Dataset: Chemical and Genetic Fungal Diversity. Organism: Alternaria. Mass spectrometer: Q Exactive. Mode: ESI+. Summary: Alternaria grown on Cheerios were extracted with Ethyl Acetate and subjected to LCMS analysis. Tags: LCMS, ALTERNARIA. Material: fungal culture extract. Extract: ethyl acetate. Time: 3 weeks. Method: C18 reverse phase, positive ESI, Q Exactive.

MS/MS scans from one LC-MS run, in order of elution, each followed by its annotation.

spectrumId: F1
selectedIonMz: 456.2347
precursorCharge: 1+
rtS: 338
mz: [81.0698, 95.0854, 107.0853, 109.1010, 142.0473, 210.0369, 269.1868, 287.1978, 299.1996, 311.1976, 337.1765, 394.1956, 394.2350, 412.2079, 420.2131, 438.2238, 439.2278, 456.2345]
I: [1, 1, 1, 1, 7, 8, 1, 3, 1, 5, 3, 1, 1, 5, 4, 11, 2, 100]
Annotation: Ion C24H35NNaO6+, likely [M+Na]+ of C24H35NO6; structure open.
Annotated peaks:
  81.0698: C6H9+
  95.0854: C7H11+
  107.0853: C8H11+
  109.1010: C8H13+
  142.0473: C4H9NNaO3+
  210.0369: C7H9NNaO5+
  269.1868: C17H26NaO+
  287.1978: C17H28NaO2+
  299.1996: C20H27O2+
  311.1976: C19H28NaO2+
  337.1765: C20H26NaO3+
  394.2350: C23H33NNaO3+ loss of CH2O3
  412.2079: C22H31NNaO5+ loss of C2H4O
  438.2238: C24H33NNaO5+ loss of H2O
  456.2345: precursor

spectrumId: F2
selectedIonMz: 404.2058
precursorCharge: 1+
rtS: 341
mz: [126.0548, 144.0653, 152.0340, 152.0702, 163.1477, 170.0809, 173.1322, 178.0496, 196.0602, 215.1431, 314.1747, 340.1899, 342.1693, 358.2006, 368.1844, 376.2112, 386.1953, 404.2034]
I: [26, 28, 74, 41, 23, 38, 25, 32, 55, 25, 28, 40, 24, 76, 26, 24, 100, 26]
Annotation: Ion C22H30NO6+, likely [M+H]+ of C22H29NO6; structure open.
Annotated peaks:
  126.0548: C6H8NO2+
  144.0653: C6H10NO3+
  152.0340: C7H6NO3+
  152.0702: C8H10NO2+
  163.1477: C12H19+
  170.0809: C8H12NO3+
  173.1322: C13H17+
  178.0496: C9H8NO3+
  196.0602: C9H10NO4+
  215.1431: C15H19O+
  314.1747: C19H24NO3+ loss of C3H6O3
  340.1899: C21H26NO3+ loss of CH2O2 + H2O
  342.1693: C20H24NO4+ loss of C2H6O2
  358.2006: C21H28NO4+ loss of CH2O2
  368.1844: C22H26NO4+ loss of 2 H2O
  376.2112: C21H30NO5+ loss of CO
  386.1953: C22H28NO5+ loss of H2O
  404.2034: precursor

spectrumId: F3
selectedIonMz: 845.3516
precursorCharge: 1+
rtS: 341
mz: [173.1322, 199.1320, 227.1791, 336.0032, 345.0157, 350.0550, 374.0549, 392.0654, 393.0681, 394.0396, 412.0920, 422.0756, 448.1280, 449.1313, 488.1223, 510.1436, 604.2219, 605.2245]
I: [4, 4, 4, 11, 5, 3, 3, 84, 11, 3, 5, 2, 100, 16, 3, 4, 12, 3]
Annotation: Unknown.

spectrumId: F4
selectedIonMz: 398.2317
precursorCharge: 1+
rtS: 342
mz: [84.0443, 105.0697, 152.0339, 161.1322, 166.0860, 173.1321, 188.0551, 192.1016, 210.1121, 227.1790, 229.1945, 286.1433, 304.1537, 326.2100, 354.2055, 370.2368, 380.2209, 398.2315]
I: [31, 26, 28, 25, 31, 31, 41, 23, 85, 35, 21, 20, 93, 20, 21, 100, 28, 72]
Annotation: Ion C24H32NO4+, likely [M+H]+ of C24H31NO4; structure open.
Chance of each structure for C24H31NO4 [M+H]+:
  0.10 Altercrasin E, CC=CC1C=C2C=CC3CC(C)CCC3C2(C)C(=O)C12C(=O)NC(C(C)O)C2=O
  0.10 CC=CC=CC1C=CC2CC(C)C=CC2C1(C)C(O)=C1C(=O)NC(C(C)O)C1=O (in silico)
  0.80 not listed
Annotated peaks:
  84.0443: C4H6NO+
  105.0697: C8H9+
  152.0339: C7H6NO3+
  161.1322: C12H17+
  166.0860: C9H12NO2+
  173.1321: C13H17+
  192.1016: C11H14NO2+
  210.1121: C11H16NO3+
  227.1790: C17H23+
  229.1945: C17H25+
  286.1433: C17H20NO3+
  304.1537: C17H22NO4+ loss of C7H10
  326.2100: C21H28NO2+ loss of C3H4O2
  354.2055: C22H28NO3+ loss of C2H4O
  370.2368: C23H32NO3+ loss of CO
  380.2209: C24H30NO3+ loss of H2O
  398.2315: precursor

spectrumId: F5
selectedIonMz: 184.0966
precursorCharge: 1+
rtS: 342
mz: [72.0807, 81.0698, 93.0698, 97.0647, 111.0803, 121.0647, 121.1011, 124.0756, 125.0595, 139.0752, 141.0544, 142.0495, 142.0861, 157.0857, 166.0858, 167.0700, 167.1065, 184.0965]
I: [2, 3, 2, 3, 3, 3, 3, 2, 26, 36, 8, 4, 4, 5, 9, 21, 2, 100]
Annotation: Ion C9H14NO3+, likely [M+H]+ of C9H13NO3; structure open.
Chance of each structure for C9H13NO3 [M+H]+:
  0.15 3-Aipta, CC(=O)C1=C(O)C(C(C)C)NC1=O
  0.85 not listed
Annotated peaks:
  72.0807: C4H10N+
  81.0698: C6H9+
  93.0698: C7H9+ loss of C2H5NO3
  97.0647: C6H9O+ loss of C3H5NO2
  111.0803: C7H11O+ loss of C2H3NO2
  121.0647: C8H9O+ loss of CH5NO2
  124.0756: C7H10NO+ loss of C2H4O2
  125.0595: C7H9O2+ loss of C2H5NO
  139.0752: C8H11O2+ loss of CH3NO
  141.0544: C7H9O3+ loss of C2H5N
  142.0495: C6H8NO3+ loss of C3H6
  142.0861: C7H12NO2+ loss of C2H2O
  157.0857: C8H13O3+ loss of HCN
  166.0858: C9H12NO2+ loss of H2O
  167.0700: C9H11O3+ loss of NH3
  184.0965: precursor

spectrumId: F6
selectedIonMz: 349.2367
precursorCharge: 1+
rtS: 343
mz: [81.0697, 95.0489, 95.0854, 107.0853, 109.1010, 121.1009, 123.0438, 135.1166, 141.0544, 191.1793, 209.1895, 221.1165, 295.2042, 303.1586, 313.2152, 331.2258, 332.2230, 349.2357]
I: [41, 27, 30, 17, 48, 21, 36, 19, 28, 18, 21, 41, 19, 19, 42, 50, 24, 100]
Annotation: The ion is C21H33O4+.
Annotated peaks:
  81.0697: C6H9+
  95.0489: C6H7O+
  95.0854: C7H11+
  107.0853: C8H11+
  109.1010: C8H13+
  121.1009: C9H13+
  123.0438: C7H7O2+
  135.1166: C10H15+
  141.0544: C7H9O3+
  191.1793: C14H23+
  209.1895: C14H25O+
  221.1165: C13H17O3+
  295.2042: C21H27O+ loss of 3 H2O
  313.2152: C21H29O2+ loss of 2 H2O
  331.2258: C21H31O3+ loss of H2O
  349.2357: precursor

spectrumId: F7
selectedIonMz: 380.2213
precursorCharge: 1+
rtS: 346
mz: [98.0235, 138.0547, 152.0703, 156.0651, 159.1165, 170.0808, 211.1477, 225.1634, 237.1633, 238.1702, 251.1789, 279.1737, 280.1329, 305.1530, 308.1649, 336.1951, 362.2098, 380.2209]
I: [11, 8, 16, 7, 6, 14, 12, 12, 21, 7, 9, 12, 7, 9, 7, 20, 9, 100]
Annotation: The ion is C24H30NO3+.
Annotated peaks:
  98.0235: C4H4NO2+
  138.0547: C7H8NO2+
  152.0703: C8H10NO2+
  156.0651: C7H10NO3+
  159.1165: C12H15+
  170.0808: C8H12NO3+
  211.1477: C16H19+
  225.1634: C17H21+
  237.1633: C18H21+
  251.1789: C19H23+
  279.1737: C20H23O+
  280.1329: C18H18NO2+
  305.1530: C21H21O2+ loss of C3H9NO
  308.1649: C20H22NO2+ loss of C4H8O
  336.1951: C22H26NO2+ loss of C2H4O
  362.2098: C24H28NO2+ loss of H2O
  380.2209: precursor

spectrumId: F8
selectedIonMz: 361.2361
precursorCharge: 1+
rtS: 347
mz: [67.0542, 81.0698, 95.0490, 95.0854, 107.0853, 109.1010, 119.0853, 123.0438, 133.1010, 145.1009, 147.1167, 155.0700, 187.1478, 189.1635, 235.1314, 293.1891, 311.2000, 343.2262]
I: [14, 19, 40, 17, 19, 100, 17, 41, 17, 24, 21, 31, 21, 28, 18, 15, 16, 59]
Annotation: The ion is C22H33O4+. Class: Prenol lipids.
Annotated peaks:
  67.0542: C5H7+
  81.0698: C6H9+
  95.0490: C6H7O+
  95.0854: C7H11+
  107.0853: C8H11+
  109.1010: C8H13+
  119.0853: C9H11+
  123.0438: C7H7O2+
  133.1010: C10H13+
  145.1009: C11H13+
  147.1167: C11H15+
  155.0700: C8H11O3+
  187.1478: C14H19+
  189.1635: C14H21+
  293.1891: C21H25O+ loss of CH8O3
  311.2000: C21H27O2+ loss of CH6O2
  343.2262: C22H31O3+ loss of H2O

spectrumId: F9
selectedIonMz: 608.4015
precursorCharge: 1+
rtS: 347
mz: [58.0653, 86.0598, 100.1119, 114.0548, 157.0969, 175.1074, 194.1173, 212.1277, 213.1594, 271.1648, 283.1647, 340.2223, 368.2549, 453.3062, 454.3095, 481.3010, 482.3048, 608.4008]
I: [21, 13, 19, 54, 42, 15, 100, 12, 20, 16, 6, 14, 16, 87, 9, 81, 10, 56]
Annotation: Ion C31H54N5O7+, likely [M+H]+ of C31H53N5O7; structure open.
Chance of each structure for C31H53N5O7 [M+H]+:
  0.07 CCC(C)C1NC(=O)C2CCCN2C(=O)C(C(C)CC)OC(=O)CCNC(=O)C(C)N(C)C(=O)C(C(C)CC)N(C)C1=O
  0.06 CCC(C)C1N=C(O)C2CCCN2C(=O)C(CC(C)C)OC(=O)CCN=C(O)C(C)N(C)C(=O)C(C(C)CC)N(C)C1=O
  0.87 not listed
Annotated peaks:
  58.0653: C3H8N+
  86.0598: C4H8NO+
  100.1119: C6H14N+
  114.0548: C5H8NO2+
  157.0969: C7H13N2O2+
  175.1074: C7H15N2O3+
  194.1173: C11H16NO2+
  212.1277: C11H18NO3+
  213.1594: C11H21N2O2+
  271.1648: C13H23N2O4+
  283.1647: C14H23N2O4+
  340.2223: C17H30N3O4+
  453.3062: C23H41N4O5+
  481.3010: C24H41N4O6+
  608.4008: precursor

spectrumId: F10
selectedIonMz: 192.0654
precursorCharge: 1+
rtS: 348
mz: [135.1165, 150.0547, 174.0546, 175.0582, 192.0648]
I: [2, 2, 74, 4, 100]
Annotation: The ion is C10H10NO3+.
Annotated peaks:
  174.0546: C10H8NO2+ loss of H2O
  192.0648: precursor

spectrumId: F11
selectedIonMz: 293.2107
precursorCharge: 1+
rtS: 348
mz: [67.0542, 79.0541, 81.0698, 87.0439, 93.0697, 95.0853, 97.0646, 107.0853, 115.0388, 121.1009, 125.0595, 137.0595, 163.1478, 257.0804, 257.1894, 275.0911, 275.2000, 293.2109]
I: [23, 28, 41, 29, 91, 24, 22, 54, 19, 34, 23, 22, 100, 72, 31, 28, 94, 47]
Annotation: The ion is C18H29O3+.
Annotated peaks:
  67.0542: C5H7+
  79.0541: C6H7+
  81.0698: C6H9+
  87.0439: C4H7O2+
  93.0697: C7H9+
  95.0853: C7H11+
  97.0646: C6H9O+
  107.0853: C8H11+
  115.0388: C5H7O3+
  121.1009: C9H13+
  125.0595: C7H9O2+
  137.0595: C8H9O2+
  163.1478: C12H19+
  257.1894: C18H25O+ loss of 2 H2O
  275.2000: C18H27O2+ loss of H2O
  293.2109: precursor

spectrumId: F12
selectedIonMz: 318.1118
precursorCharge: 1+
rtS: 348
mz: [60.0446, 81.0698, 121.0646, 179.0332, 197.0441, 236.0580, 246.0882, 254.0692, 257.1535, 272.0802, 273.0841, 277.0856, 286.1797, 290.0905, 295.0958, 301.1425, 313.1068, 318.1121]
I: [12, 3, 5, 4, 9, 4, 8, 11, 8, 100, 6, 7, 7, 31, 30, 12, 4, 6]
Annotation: No annotation.

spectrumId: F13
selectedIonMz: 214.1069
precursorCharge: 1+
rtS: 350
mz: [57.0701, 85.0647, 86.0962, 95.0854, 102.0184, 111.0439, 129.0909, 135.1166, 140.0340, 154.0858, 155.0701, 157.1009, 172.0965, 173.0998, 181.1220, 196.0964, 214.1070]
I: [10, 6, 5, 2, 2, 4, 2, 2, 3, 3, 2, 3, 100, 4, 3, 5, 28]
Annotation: The ion is C10H16NO4+.
Annotated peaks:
  57.0701: C4H9+
  85.0647: C5H9O+
  86.0962: C5H12N+
  172.0965: C8H14NO3+ loss of C2H2O
  196.0964: C10H14NO3+ loss of H2O
  214.1070: precursor

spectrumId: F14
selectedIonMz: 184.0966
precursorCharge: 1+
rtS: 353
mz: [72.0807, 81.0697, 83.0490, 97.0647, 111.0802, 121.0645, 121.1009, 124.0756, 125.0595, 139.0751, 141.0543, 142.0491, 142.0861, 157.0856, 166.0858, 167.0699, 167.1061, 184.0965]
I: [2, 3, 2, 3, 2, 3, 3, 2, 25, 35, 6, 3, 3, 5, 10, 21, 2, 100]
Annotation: Ion C9H14NO3+, likely [M+H]+ of C9H13NO3; structure open.
Chance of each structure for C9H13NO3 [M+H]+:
  0.15 3-Aipta, CC(=O)C1=C(O)C(C(C)C)NC1=O
  0.85 not listed
Annotated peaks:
  72.0807: C4H10N+
  81.0697: C6H9+
  83.0490: C5H7O+
  97.0647: C6H9O+ loss of C3H5NO2
  111.0802: C7H11O+ loss of C2H3NO2
  121.0645: C8H9O+ loss of CH5NO2
  124.0756: C7H10NO+ loss of C2H4O2
  125.0595: C7H9O2+ loss of C2H5NO
  139.0751: C8H11O2+ loss of CH3NO
  141.0543: C7H9O3+ loss of C2H5N
  142.0491: C6H8NO3+ loss of C3H6
  142.0861: C7H12NO2+ loss of C2H2O
  157.0856: C8H13O3+ loss of HCN
  166.0858: C9H12NO2+ loss of H2O
  167.0699: C9H11O3+ loss of NH3
  184.0965: precursor

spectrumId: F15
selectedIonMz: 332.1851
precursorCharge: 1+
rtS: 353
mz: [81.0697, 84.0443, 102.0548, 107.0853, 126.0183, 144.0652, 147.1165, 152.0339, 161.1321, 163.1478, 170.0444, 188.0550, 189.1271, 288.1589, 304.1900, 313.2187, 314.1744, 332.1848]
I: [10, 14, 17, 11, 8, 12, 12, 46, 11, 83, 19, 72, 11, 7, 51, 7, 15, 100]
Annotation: The ion is C19H26NO4+.
Annotated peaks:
  81.0697: C6H9+
  84.0443: C4H6NO+
  102.0548: C4H8NO2+
  107.0853: C8H11+
  126.0183: C5H4NO3+
  144.0652: C6H10NO3+
  147.1165: C11H15+
  152.0339: C7H6NO3+
  161.1321: C12H17+
  163.1478: C12H19+
  170.0444: C7H8NO4+
  189.1271: C13H17O+
  288.1589: C17H22NO3+ loss of C2H4O
  304.1900: C18H26NO3+ loss of CO
  314.1744: C19H24NO3+ loss of H2O
  332.1848: precursor

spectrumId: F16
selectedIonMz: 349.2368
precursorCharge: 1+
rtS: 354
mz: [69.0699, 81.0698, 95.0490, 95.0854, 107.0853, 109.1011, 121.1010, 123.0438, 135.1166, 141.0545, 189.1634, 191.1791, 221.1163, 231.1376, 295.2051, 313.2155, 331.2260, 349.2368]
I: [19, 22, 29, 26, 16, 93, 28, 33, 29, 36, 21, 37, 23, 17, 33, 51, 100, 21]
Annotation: The ion is C21H33O4+. Class: Prenol lipids.
Annotated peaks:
  69.0699: C5H9+
  81.0698: C6H9+
  95.0490: C6H7O+
  95.0854: C7H11+
  107.0853: C8H11+
  109.1011: C8H13+
  121.1010: C9H13+
  123.0438: C7H7O2+
  135.1166: C10H15+
  141.0545: C7H9O3+
  189.1634: C14H21+
  191.1791: C14H23+
  221.1163: C13H17O3+
  231.1376: C15H19O2+
  295.2051: C21H27O+ loss of 3 H2O
  313.2155: C21H29O2+ loss of 2 H2O
  331.2260: C21H31O3+ loss of H2O
  349.2368: precursor

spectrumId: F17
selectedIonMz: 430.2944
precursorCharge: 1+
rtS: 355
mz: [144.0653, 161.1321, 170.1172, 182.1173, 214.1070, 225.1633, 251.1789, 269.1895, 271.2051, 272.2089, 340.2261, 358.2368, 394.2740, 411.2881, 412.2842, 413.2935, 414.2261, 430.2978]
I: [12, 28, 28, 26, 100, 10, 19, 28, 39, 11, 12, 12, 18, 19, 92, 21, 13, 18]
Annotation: C26H39NO4, [M+H]+: CCC(C)c1c(O)c(C(=O)C2C3C(C)CC(C)CC3C=CC2C2(C)OC2C)c(O)n1C or an isomer (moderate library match).
Annotated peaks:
  161.1321: C12H17+
  170.1172: C9H16NO2+
  182.1173: C10H16NO2+
  214.1070: C10H16NO4+
  225.1633: C17H21+
  340.2261: C22H30NO2+ loss of C4H10O2
  358.2368: C22H32NO3+ loss of C4H8O
  394.2740: C26H36NO2+ loss of 2 H2O
  412.2842: C26H38NO3+ loss of H2O
  430.2978: precursor

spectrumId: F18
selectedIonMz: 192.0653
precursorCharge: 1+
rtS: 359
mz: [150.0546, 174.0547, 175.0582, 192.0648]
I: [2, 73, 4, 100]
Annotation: The ion is C10H10NO3+.
Annotated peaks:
  174.0547: C10H8NO2+ loss of H2O
  192.0648: precursor

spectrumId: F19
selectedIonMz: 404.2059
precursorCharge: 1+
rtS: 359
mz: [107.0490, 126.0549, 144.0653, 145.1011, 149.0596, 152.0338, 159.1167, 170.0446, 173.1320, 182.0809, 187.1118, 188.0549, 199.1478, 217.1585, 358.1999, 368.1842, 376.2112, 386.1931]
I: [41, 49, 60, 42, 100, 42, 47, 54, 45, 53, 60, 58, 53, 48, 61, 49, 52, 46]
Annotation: Ion C22H30NO6+, likely [M+H]+ of C22H29NO6; structure open.
Annotated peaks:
  107.0490: C7H7O+
  126.0549: C6H8NO2+
  144.0653: C6H10NO3+
  145.1011: C11H13+
  149.0596: C9H9O2+
  152.0338: C7H6NO3+
  159.1167: C12H15+
  170.0446: C7H8NO4+
  173.1320: C13H17+
  182.0809: C9H12NO3+
  187.1118: C13H15O+
  188.0549: C7H10NO5+
  199.1478: C15H19+
  217.1585: C15H21O+
  358.1999: C21H28NO4+ loss of CH2O2
  368.1842: C22H26NO4+ loss of 2 H2O
  376.2112: C21H30NO5+ loss of CO

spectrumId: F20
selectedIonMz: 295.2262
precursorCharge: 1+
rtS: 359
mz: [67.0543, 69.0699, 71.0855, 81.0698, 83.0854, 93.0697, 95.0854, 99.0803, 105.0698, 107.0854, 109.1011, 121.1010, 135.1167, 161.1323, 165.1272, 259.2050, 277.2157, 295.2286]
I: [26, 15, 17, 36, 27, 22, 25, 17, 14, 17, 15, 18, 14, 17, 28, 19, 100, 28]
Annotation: Ion C18H31O3+, likely [M+H]+ of C18H30O3; structure open.
Annotated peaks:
  67.0543: C5H7+
  69.0699: C5H9+
  71.0855: C5H11+
  81.0698: C6H9+
  83.0854: C6H11+
  93.0697: C7H9+
  95.0854: C7H11+
  99.0803: C6H11O+
  105.0698: C8H9+
  107.0854: C8H11+
  109.1011: C8H13+
  121.1010: C9H13+
  135.1167: C10H15+
  161.1323: C12H17+
  165.1272: C11H17O+
  259.2050: C18H27O+ loss of 2 H2O
  277.2157: C18H29O2+ loss of H2O
  295.2286: precursor

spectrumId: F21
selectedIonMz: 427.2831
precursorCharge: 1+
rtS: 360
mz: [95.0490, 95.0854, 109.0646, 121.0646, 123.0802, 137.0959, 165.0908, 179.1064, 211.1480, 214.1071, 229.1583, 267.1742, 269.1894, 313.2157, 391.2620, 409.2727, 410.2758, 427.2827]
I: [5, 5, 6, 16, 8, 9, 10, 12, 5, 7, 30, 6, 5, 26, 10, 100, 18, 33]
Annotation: The ion is C27H39O4+.
Annotated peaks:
  95.0490: C6H7O+
  95.0854: C7H11+
  109.0646: C7H9O+
  121.0646: C8H9O+
  123.0802: C8H11O+
  137.0959: C9H13O+
  165.0908: C10H13O2+
  179.1064: C11H15O2+
  211.1480: C16H19+
  229.1583: C16H21O+
  267.1742: C19H23O+
  269.1894: C19H25O+
  313.2157: C21H29O2+
  391.2620: C27H35O2+ loss of 2 H2O
  409.2727: C27H37O3+ loss of H2O
  427.2827: precursor

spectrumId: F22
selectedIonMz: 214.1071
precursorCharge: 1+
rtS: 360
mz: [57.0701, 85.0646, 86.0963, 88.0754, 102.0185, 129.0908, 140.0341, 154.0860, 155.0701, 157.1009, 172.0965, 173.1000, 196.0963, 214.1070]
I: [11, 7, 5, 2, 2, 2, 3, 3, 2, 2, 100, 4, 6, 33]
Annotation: The ion is C10H16NO4+.
Annotated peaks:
  57.0701: C4H9+
  85.0646: C5H9O+
  86.0963: C5H12N+
  172.0965: C8H14NO3+ loss of C2H2O
  196.0963: C10H14NO3+ loss of H2O
  214.1070: precursor

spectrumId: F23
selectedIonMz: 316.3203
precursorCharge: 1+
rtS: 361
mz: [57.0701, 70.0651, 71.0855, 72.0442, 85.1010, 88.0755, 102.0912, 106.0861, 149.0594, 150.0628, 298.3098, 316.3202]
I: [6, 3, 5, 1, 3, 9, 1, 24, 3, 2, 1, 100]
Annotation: The ion is C19H42NO2+.
Annotated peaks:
  57.0701: C4H9+
  71.0855: C5H11+
  85.1010: C6H13+
  316.3202: precursor

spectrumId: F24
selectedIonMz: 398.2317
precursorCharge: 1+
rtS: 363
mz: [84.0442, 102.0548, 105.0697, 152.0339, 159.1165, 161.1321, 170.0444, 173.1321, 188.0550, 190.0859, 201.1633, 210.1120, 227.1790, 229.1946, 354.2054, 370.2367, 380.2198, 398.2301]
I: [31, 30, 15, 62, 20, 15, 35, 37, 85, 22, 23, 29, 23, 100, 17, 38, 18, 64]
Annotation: Ion C24H32NO4+, likely [M+H]+ of C24H31NO4; structure open. Class: Pyrrolines.
Chance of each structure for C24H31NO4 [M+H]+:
  0.15 Altercrasin E, CC=CC1C=C2C=CC3CC(C)CCC3C2(C)C(=O)C12C(=O)NC(C(C)O)C2=O
  0.10 CC=CC=CC1C=CC2CC(C)C=CC2C1(C)C(O)=C1C(=O)NC(C(C)O)C1=O (in silico)
  0.75 not listed
Annotated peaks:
  84.0442: C4H6NO+
  102.0548: C4H8NO2+
  105.0697: C8H9+
  152.0339: C7H6NO3+
  159.1165: C12H15+
  161.1321: C12H17+
  170.0444: C7H8NO4+
  173.1321: C13H17+
  190.0859: C11H12NO2+
  201.1633: C15H21+
  210.1120: C11H16NO3+
  227.1790: C17H23+
  229.1946: C17H25+
  354.2054: C22H28NO3+ loss of C2H4O
  370.2367: C23H32NO3+ loss of CO
  398.2301: precursor

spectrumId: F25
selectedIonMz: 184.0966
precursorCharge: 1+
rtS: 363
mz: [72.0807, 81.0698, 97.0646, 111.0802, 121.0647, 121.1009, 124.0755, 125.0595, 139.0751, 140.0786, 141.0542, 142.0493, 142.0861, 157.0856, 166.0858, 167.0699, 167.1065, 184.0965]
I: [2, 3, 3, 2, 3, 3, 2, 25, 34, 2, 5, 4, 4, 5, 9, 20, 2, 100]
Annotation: The ion is C9H14NO3+.
Annotated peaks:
  72.0807: C4H10N+
  81.0698: C6H9+
  97.0646: C6H9O+ loss of C3H5NO2
  111.0802: C7H11O+ loss of C2H3NO2
  121.0647: C8H9O+ loss of CH5NO2
  124.0755: C7H10NO+ loss of C2H4O2
  125.0595: C7H9O2+ loss of C2H5NO
  139.0751: C8H11O2+ loss of CH3NO
  141.0542: C7H9O3+ loss of C2H5N
  142.0493: C6H8NO3+ loss of C3H6
  142.0861: C7H12NO2+ loss of C2H2O
  157.0856: C8H13O3+ loss of HCN
  166.0858: C9H12NO2+ loss of H2O
  167.0699: C9H11O3+ loss of NH3
  184.0965: precursor

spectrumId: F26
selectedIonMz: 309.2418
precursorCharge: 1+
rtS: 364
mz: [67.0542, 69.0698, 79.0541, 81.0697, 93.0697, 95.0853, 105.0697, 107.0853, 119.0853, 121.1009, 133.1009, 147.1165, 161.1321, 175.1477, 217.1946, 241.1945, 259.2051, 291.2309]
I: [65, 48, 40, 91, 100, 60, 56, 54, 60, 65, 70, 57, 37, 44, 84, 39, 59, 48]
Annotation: The ion is C19H33O3+.
Annotated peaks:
  67.0542: C5H7+
  69.0698: C5H9+
  79.0541: C6H7+
  81.0697: C6H9+
  93.0697: C7H9+
  95.0853: C7H11+
  105.0697: C8H9+
  107.0853: C8H11+
  119.0853: C9H11+
  121.1009: C9H13+
  133.1009: C10H13+
  147.1165: C11H15+
  161.1321: C12H17+
  175.1477: C13H19+
  217.1946: C16H25+ loss of C3H8O3
  241.1945: C18H25+ loss of CH8O3
  259.2051: C18H27O+ loss of CH6O2
  291.2309: C19H31O2+ loss of H2O

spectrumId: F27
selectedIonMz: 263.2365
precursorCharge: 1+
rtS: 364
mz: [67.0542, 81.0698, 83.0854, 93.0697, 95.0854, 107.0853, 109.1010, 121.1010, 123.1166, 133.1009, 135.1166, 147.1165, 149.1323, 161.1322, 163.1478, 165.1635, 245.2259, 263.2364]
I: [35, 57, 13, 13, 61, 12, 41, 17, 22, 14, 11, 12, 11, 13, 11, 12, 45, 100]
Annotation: The ion is C18H31O+.
Annotated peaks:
  67.0542: C5H7+
  81.0698: C6H9+
  83.0854: C6H11+
  93.0697: C7H9+
  95.0854: C7H11+
  107.0853: C8H11+
  109.1010: C8H13+
  121.1010: C9H13+
  123.1166: C9H15+
  133.1009: C10H13+
  135.1166: C10H15+
  147.1165: C11H15+
  149.1323: C11H17+
  161.1322: C12H17+
  163.1478: C12H19+
  165.1635: C12H21+ loss of C6H10O
  245.2259: C18H29+ loss of H2O
  263.2364: precursor

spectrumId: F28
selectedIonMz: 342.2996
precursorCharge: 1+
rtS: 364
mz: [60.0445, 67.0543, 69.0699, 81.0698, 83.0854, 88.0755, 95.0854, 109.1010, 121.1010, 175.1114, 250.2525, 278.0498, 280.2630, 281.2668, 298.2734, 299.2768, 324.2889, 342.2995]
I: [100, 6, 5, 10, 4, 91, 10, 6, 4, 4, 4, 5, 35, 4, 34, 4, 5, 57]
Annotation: Ion formula probably C20H40NO3+.
Annotated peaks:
  60.0445: C2H6NO+
  67.0543: C5H7+
  69.0699: C5H9+
  81.0698: C6H9+
  83.0854: C6H11+
  88.0755: C4H10NO+
  95.0854: C7H11+
  109.1010: C8H13+
  175.1114: C12H15O+
  280.2630: C18H34NO+ loss of C2H6O2
  298.2734: C18H36NO2+ loss of C2H4O
  324.2889: C20H38NO2+ loss of H2O
  342.2995: precursor

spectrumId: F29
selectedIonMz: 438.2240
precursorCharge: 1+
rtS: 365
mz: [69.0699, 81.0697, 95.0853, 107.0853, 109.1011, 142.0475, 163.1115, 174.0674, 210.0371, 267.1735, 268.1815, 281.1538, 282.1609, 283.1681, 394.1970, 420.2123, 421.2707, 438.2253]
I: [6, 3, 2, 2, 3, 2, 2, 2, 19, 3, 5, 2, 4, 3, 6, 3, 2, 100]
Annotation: The ion is C24H33NNaO5+. This ion alone may not settle the call.
Annotated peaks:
  69.0699: C5H9+
  81.0697: C6H9+
  95.0853: C7H11+
  107.0853: C8H11+
  109.1011: C8H13+
  142.0475: C4H9NNaO3+
  163.1115: C11H15O+
  174.0674: C11H10O2+•
  210.0371: C7H9NNaO5+
  267.1735: C19H23O+
  268.1815: C19H24O+•
  281.1538: C19H21O2+
  282.1609: C19H22O2+•
  283.1681: C19H23O2+
  394.1970: C22H29NNaO4+ loss of C2H4O
  438.2253: precursor
